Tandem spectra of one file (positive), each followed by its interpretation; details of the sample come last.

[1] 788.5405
184.0737 ... 100; 603.5347 ... 39 = C39H71O4+; 604.5350 ... 23; 605.5422 ... 15; 125.0019 ... 9; 606.5408 ... 6; 203.0541 ... 5; 341.3013 ... 5; 105.0705 ... 5 = C8H9+; 412.8067 ... 5; 701.0692 ... 5; 743.0079 ... 5; 263.2460 ... 4; 339.2869 ... 4; 475.1996 ... 4; 123.1196 ... 4; 267.2627 ... 4; 693.1672 ... 4; 604.6154 ... 4; 337.2853 ... 4; 525.5439 ... 4; 487.4013 ... 4; 276.0834 ... 4; 592.6580 ... 4; 699.9675 ... 4; 303.1917 ... 3; 166.9928 ... 3; 526.3029 ... 3
-> Level 3: PS 36:2 | C42H78NO10P | [M+H]+. Retention time: 6.8 min.

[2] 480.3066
339.2885 ... 100 = C21H39O3+; 340.2947 ... 41; 107.0835 ... 13; 149.1315 ... 12; 216.0730 ... 9; 364.9396 ... 9; 337.2767 ... 8; 136.9178 ... 7; 284.9360 ... 7; 110.1036 ... 7; 233.0420 ... 7; 109.1181 ... 7; 339.3487 ... 7; 311.1917 ... 7; 247.1156 ... 7; 125.0939 ... 7; 338.0814 ... 7; 329.2033 ... 7; 327.9792 ... 7; 284.0930 ... 6; 359.1836 ... 6; 139.1120 ... 6 = C9H15O+; 357.2363 ... 6; 176.1524 ... 6; 394.0979 ... 6; 109.0980 ... 6; 180.0397 ... 6; 272.0102 ... 6
-> lysophosphatidylethanolamine; LPE 18:1; C23H46NO7P; [M+H]+. The chain is known only by its carbons and double bonds. Retention time: 6.5 min.

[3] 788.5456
184.0742 ... 100; 603.5348 ... 80 = C39H71O4+; 604.5372 ... 29; 350.2615 ... 10; 242.9606 ... 9; 584.9645 ... 7; 147.1196 ... 6; 601.5442 ... 6; 505.3964 ... 6; 311.1652 ... 6 = C20H23O3+; 459.5246 ... 6; 600.0006 ... 6; 605.5352 ... 6 = C35H73O7+; 85.1016 ... 6 = C6H13+; 345.1702 ... 6 = C20H25O5+; 496.2267 ... 6; 607.9825 ... 6; 566.6741 ... 5; 597.7524 ... 5; 409.1519 ... 5; 678.9979 ... 5; 373.1453 ... 5; 173.0210 ... 5 = C3H10O6P+; 131.0845 ... 5; 186.0745 ... 5; 381.0533 ... 5; 263.2360 ... 5; 421.2664 ... 5
-> phosphatidylserine; PS 36:2; C42H78NO10P; [M+H]+. Sum composition; the individual chains are not resolved. Retention time: 6.7 min.

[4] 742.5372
601.5212 ... 100 = C39H69O4+; 602.5219 ... 44; 184.0750 ... 17; 603.5322 ... 15; 263.2387 ... 9 = C18H31O+; 149.1329 ... 9 = C11H17+; 95.0859 ... 7 = C7H11+; 599.4983 ... 6; 265.2551 ... 6; 147.1167 ... 5 = C11H15+; 121.1030 ... 5; 109.1017 ... 5 = C8H13+; 605.5573 ... 4; 241.2004 ... 4; 247.2417 ... 4 = C18H31+; 266.2600 ... 4; 338.2797 ... 4; 133.1060 ... 4; 159.1010 ... 4; 306.2807 ... 3; 383.0119 ... 3; 401.0904 ... 3; 739.4919 ... 3; 135.1152 ... 3; 203.1834 ... 3; 111.0793 ... 3; 91.0671 ... 3; 185.0169 ... 3
-> Composition C41H77NO8P+; not identified further. Class: Glycerophospholipids. Retention time: 9.1 min.

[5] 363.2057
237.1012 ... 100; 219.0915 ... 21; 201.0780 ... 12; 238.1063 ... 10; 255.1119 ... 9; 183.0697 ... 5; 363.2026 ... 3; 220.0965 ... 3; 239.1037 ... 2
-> No annotation. Retention time: 5.2 min.

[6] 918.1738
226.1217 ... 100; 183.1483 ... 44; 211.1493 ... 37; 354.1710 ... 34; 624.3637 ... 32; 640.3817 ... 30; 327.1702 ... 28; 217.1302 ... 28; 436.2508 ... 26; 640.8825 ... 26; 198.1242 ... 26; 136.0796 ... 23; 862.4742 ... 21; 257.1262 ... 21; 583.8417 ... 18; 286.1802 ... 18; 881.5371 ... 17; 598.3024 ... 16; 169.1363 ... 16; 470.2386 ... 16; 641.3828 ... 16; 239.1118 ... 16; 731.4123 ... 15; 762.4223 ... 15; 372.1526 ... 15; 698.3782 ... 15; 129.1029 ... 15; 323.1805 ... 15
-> Unassigned. Retention time: 5.4 min.

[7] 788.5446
184.0724 ... 100; 603.5373 ... 42 = C39H71O4+; 604.5360 ... 22; 605.5516 ... 14 = C39H73O4+; 350.2639 ... 6; 441.0495 ... 6; 455.7914 ... 5; 276.9450 ... 5; 352.2969 ... 5 = C18H43NO3P+; 264.2588 ... 5; 483.0732 ... 5; 164.1556 ... 5; 194.9985 ... 5; 632.9734 ... 5; 337.2687 ... 4; 393.0214 ... 4; 248.0851 ... 4; 342.1299 ... 4; 437.9710 ... 4; 185.0776 ... 4; 335.2461 ... 4; 609.0583 ... 4; 768.0139 ... 4; 339.1917 ... 4; 267.2700 ... 4
-> Level 3: PS 36:2 | C42H78NO10P | [M+H]+. Retention time: 6.7 min.

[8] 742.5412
601.5198 ... 100 = C39H69O4+; 602.5265 ... 39 = C35H73NO4P+; 603.5267 ... 33; 599.4973 ... 17; 184.0735 ... 17 = C5H15NO4P+; 263.2301 ... 12; 337.2741 ... 9 = C21H37O3+; 265.2616 ... 9; 339.2819 ... 8; 604.5424 ... 8; 161.1412 ... 7; 600.5087 ... 6; 308.2920 ... 6; 617.5140 ... 6 = C39H69O5+; 149.1332 ... 5 = C11H17+; 239.2371 ... 5 = C16H31O+; 576.5071 ... 5; 109.1016 ... 5 = C8H13+; 223.1780 ... 5; 119.0823 ... 5; 313.2683 ... 5; 162.9075 ... 5; 121.1055 ... 4; 633.3454 ... 4; 360.9427 ... 4; 247.2465 ... 4; 679.0296 ... 4; 646.4714 ... 4
-> Composition C41H77NO8P+; not identified further. Class: Glycerophospholipids. Retention time: 9.1 min.

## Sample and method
Species: Homo sapiens
Mass spectrometer: maXis
Sample metadata: method: positive ESI, C18 RP-UPLC, maXis Impact, 10 uL injection; extract: methanol-water (4:1); clinical group: healthy; material: breast milk
